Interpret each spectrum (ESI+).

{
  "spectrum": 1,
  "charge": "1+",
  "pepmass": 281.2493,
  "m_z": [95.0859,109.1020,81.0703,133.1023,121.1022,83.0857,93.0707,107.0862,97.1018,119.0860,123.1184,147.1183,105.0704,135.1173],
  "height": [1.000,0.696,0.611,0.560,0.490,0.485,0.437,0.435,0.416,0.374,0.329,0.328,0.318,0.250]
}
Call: Ion formula C18H33O2+; adduct and structure open. Class: Fatty Acyls. Estimated probability 1.00. Eluted at 6.9 min.
Peaks:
- 147.1183 = C11H15+
- 135.1173 = C10H15+
- 133.1023 = C10H13+
- 123.1184 = C9H15+
- 121.1022 = C9H13+
- 119.0860 = C9H11+
- 109.1020 = C8H13+
- 107.0862 = C8H11+
- 105.0704 = C8H9+
- 97.1018 = C7H13+
- 95.0859 = C7H11+
- 93.0707 = C7H9+
- 83.0857 = C6H11+
- 81.0703 = C6H9+

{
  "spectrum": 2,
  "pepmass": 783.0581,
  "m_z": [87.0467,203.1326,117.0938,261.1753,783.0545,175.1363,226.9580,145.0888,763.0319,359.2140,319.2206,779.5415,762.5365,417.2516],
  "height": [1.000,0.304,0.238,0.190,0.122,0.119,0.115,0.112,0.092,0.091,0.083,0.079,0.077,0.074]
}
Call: No annotation. Eluted at 10.1 min.

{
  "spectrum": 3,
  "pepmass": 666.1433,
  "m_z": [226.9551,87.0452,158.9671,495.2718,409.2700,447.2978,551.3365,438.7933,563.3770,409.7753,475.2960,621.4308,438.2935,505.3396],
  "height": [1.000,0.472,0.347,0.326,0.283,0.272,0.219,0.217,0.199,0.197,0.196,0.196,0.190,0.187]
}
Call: No confident match or formula. Eluted at 11.6 min.

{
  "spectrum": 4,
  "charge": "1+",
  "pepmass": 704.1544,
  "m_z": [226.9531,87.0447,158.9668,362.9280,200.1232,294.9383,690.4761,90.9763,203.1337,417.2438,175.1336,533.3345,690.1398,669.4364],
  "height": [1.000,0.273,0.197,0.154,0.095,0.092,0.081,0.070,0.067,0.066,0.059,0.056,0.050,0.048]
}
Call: Level 4: C28H31F2N3O14S | [M+H]+. Eluted at 12.0 min.
Peaks:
- 690.1398 = C27H30F2N3O14S+ (CH2 lost)
- 200.1232 = C9H18N3S+
- 175.1336 = C9H19O3+
- 87.0447 = C4H7O2+

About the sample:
Species: Mus musculus
Acquired on: maXis
Preparation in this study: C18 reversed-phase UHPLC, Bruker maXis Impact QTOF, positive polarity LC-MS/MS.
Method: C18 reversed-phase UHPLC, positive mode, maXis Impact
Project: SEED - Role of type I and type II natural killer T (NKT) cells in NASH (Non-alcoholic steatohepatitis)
